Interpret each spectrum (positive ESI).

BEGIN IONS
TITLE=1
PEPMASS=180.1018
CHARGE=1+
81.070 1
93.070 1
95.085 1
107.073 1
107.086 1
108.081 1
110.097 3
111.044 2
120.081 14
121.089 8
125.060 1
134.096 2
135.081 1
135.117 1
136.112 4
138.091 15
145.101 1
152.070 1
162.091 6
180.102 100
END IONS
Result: The ion is C10H14NO2+. Retention time: 4.6 min.
Fragment ions: 93.070 = C7H9+ | 107.086 = C8H11+ | 108.081 = C7H10N+ | 110.097 = C7H12N+ | 111.044 = C6H7O2+ | 120.081 = C8H10N+ | 121.089 = C8H11N+• | 125.060 = C7H9O2+ | 134.096 = C9H12N+ | 136.112 = C9H14N+ | 138.091 = C8H12NO+ | 152.070 = C8H10NO2+ | 162.091 = C10H12NO+ | 180.102 = C10H14NO2+ precursor

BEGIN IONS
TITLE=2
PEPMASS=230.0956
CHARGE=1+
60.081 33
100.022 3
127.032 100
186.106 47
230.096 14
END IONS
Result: Ergothioneine, C9H15N3O2S, [M+H]+, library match (level 2). SMILES [nH]1cc(CC(C(=O)[O-])[N+](C)(C)C)[nH]c1=S. Retention time: 4.0 min.
Fragment ions: 60.081 = C3H10N+ protonated trimethylamine | 100.022 = C4H6NS+ | 127.032 = C5H7N2S+ | 186.106 = C8H16N3S+ | 230.096 = C9H16N3O2S+ precursor

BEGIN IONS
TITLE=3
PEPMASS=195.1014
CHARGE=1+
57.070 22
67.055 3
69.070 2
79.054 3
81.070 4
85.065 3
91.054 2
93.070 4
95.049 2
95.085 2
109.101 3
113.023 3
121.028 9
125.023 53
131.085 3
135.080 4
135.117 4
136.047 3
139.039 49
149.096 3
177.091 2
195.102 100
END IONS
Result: The ion is C11H15O3+. Retention time: 4.9 min.
Fragment ions: 57.070 = C4H9+ | 67.055 = C5H7+ | 69.070 = C5H9+ | 79.054 = C6H7+ | 81.070 = C6H9+ | 85.065 = C5H9O+ | 91.054 = C7H7+ | 93.070 = C7H9+ | 95.049 = C6H7O+ | 95.085 = C7H11+ | 109.101 = C8H13+ | 113.023 = C5H5O3+ | 121.028 = C7H5O2+ | 125.023 = C6H5O3+ | 131.085 = C10H11+ | 135.080 = C9H11O+ | 139.039 = C7H7O3+ | 149.096 = C10H13O+ | 177.091 = C11H13O2+ | 195.102 = C11H15O3+ precursor

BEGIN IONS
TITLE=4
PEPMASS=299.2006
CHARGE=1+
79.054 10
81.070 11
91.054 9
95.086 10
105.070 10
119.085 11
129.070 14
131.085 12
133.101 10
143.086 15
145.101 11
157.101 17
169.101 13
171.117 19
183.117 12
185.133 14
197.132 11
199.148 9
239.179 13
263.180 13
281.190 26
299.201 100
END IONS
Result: The ion is C20H27O2+. Retention time: 4.6 min.
Fragment ions: 79.054 = C6H7+ | 81.070 = C6H9+ | 91.054 = C7H7+ | 95.086 = C7H11+ | 105.070 = C8H9+ | 119.085 = C9H11+ | 129.070 = C10H9+ | 131.085 = C10H11+ | 133.101 = C10H13+ | 143.086 = C11H11+ | 145.101 = C11H13+ | 157.101 = C12H13+ | 169.101 = C13H13+ | 171.117 = C13H15+ | 183.117 = C14H15+ | 185.133 = C14H17+ | 197.132 = C15H17+ | 199.148 = C15H19+ | 239.179 = C18H23+ | 263.180 = C20H23+ | 281.190 = C20H25O+ | 299.201 = C20H27O2+ precursor

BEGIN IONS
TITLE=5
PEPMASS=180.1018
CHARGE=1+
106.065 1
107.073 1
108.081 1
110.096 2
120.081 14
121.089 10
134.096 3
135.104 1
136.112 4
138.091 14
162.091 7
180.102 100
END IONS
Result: The ion is C10H14NO2+. Retention time: 4.1 min.
Fragment ions: 106.065 = C7H8N+ | 108.081 = C7H10N+ | 110.096 = C7H12N+ | 120.081 = C8H10N+ | 121.089 = C8H11N+• | 134.096 = C9H12N+ | 136.112 = C9H14N+ | 138.091 = C8H12NO+ | 162.091 = C10H12NO+ | 180.102 = C10H14NO2+ precursor

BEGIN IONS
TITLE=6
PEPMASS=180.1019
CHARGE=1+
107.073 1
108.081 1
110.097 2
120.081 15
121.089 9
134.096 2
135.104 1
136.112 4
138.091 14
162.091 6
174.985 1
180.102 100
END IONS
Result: The ion is C10H14NO2+. Possibly formed in the source. Retention time: 3.7 min.
Fragment ions: 108.081 = C7H10N+ | 110.097 = C7H12N+ | 120.081 = C8H10N+ | 121.089 = C8H11N+• | 134.096 = C9H12N+ | 136.112 = C9H14N+ | 138.091 = C8H12NO+ | 162.091 = C10H12NO+ | 180.102 = C10H14NO2+ precursor

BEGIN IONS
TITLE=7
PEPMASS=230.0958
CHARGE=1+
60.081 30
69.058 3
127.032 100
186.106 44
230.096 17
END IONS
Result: [M+H]+ of Ergothioneine (C9H15N3O2S); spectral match. C[N+](C)(C)C(Cc1c[nH]c(=S)[nH]1)C(=O)[O-]. Compound class: Organic acids and derivatives / Carboxylic acids and derivatives. Retention time: 4.3 min.
Fragment ions: 60.081 = C3H10N+ protonated trimethylamine | 127.032 = C5H7N2S+ | 186.106 = C8H16N3S+ | 230.096 = C9H16N3O2S+ precursor

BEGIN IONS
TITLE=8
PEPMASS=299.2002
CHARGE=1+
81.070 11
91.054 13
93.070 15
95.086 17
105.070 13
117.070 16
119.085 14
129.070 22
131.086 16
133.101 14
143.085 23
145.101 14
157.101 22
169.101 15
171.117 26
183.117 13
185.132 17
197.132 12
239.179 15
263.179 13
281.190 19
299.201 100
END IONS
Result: The ion is C20H27O2+. Retention time: 5.0 min.
Fragment ions: 81.070 = C6H9+ | 91.054 = C7H7+ | 93.070 = C7H9+ | 95.086 = C7H11+ | 105.070 = C8H9+ | 117.070 = C9H9+ | 119.085 = C9H11+ | 129.070 = C10H9+ | 131.086 = C10H11+ | 133.101 = C10H13+ | 143.085 = C11H11+ | 145.101 = C11H13+ | 157.101 = C12H13+ | 169.101 = C13H13+ | 171.117 = C13H15+ | 183.117 = C14H15+ | 185.132 = C14H17+ | 197.132 = C15H17+ | 239.179 = C18H23+ | 263.179 = C20H23+ | 281.190 = C20H25O+ | 299.201 = C20H27O2+ precursor

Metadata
Source given for the study: environmental samples
Mass spectrometer: Q Exactive
This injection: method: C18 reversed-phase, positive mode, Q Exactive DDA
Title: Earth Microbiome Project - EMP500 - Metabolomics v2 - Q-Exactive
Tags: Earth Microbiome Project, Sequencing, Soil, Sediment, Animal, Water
